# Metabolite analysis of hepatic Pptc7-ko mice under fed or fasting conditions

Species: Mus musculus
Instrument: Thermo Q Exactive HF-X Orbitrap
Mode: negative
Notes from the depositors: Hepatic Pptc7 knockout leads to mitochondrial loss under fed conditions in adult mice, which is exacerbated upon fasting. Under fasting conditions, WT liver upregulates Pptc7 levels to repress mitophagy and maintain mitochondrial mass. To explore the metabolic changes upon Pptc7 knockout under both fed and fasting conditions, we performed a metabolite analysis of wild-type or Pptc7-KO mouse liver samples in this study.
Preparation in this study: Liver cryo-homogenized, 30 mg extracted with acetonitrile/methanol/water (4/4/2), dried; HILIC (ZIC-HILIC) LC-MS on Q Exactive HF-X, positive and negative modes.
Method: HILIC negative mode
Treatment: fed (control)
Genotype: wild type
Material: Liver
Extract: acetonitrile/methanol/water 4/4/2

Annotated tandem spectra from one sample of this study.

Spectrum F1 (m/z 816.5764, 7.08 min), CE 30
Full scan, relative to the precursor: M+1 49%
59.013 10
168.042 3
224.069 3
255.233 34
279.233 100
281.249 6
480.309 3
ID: C44H83NO10P-; most likely C42H80NO8P as [M+CH3COO]-. No structure assigned. Class: Glycerophospholipids.

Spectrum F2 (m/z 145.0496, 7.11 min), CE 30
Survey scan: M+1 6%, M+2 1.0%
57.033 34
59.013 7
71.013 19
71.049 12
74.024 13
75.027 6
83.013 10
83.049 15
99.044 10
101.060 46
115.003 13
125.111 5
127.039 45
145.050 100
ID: Peaks explained: 127.039 C6H7O3-, 101.060 C5H9O2-. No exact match. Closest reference: 2-Hydroxyglutaric acid, O=C(O)CCC(O)C(=O)O ([M-H]- 147.0299), shifted by -1.9793 (+CH2 -O). So [M-H]- of C6H10O4. The scaffold is a hypothesis.

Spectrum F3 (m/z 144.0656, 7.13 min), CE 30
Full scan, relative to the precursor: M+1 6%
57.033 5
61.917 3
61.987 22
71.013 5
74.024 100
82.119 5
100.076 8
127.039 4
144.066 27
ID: Peaks explained: 100.076 C5H10NO-, 74.024 C2H4NO2-, 71.013 C3H3O2-. Composition C6H10NO3-; not identified further. Class: Carboxylic acids and derivatives.

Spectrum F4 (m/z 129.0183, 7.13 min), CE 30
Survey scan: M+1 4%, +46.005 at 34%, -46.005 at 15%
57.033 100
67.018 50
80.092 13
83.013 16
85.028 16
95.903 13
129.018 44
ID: Fragments: 67.018 C4H3O-, 57.033 C3H5O-. Composition C5H5O4-; not identified further.

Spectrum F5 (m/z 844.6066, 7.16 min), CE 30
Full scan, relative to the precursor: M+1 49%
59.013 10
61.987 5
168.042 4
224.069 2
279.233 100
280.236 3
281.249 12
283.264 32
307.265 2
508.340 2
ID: C46H87NO10P-; most likely C44H84NO8P as [M+CH3COO]-. No structure assigned. Class: Glycerophospholipids.

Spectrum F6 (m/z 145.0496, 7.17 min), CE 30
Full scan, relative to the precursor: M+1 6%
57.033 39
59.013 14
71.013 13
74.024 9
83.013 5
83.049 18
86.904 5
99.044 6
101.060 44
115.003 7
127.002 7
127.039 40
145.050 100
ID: Fragment formulas: 127.039 C6H7O3-, 101.060 C5H9O2-, 83.049 C5H7O-, 57.033 C3H5O-. Composition C6H9O4-; not identified further.

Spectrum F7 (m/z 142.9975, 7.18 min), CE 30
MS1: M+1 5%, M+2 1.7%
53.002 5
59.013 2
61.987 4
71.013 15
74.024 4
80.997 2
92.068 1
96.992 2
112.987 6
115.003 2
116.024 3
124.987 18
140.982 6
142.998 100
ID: Peaks explained: 112.987 C4HO4-, 80.997 C4HO2-, 71.013 C3H3O2-, 53.002 C3HO-. Composition C5H3O5-; not identified further.

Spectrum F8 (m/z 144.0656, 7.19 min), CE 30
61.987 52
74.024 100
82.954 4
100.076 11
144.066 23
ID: Fragments: 100.076 C5H10NO-, 74.024 C2H4NO2-. Composition C6H10NO3-; not identified further. Class: Carboxylic acids and derivatives.

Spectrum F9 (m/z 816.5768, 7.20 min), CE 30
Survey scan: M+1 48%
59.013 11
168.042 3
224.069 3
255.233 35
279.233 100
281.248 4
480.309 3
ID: C44H83NO10P-; most likely C42H80NO8P as [M+CH3COO]-. No structure assigned. Class: Glycerophospholipids.

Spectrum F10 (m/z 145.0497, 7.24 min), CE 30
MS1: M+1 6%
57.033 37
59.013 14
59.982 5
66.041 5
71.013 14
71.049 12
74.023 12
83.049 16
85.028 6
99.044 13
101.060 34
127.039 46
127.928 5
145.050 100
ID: Fragments: 127.039 C6H7O3-, 57.033 C3H5O-. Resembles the [M-H]- spectrum of 3-Hydroxyglutaric acid (O=C(O)CC(O)CC(=O)O, m/z 147.0299); the precursor differs by +CH2 -O. So [M-H]- of C6H10O4. The scaffold is a hypothesis.

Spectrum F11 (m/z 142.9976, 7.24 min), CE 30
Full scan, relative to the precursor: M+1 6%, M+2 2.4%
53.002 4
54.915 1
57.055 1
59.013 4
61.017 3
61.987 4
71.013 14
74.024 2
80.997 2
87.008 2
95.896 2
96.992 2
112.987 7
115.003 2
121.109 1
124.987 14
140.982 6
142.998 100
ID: Fragment formulas: 115.003 C4H3O4-, 112.987 C4HO4-, 80.997 C4HO2-, 71.013 C3H3O2-, 59.013 C2H3O2-, 53.002 C3HO-. Composition C5H3O5-; not identified further.

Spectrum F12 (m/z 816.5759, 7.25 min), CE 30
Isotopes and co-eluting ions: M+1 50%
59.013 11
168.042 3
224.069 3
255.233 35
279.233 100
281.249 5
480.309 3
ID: C44H83NO10P-; most likely C42H80NO8P as [M+CH3COO]-. No structure assigned. Class: Glycerophospholipids.
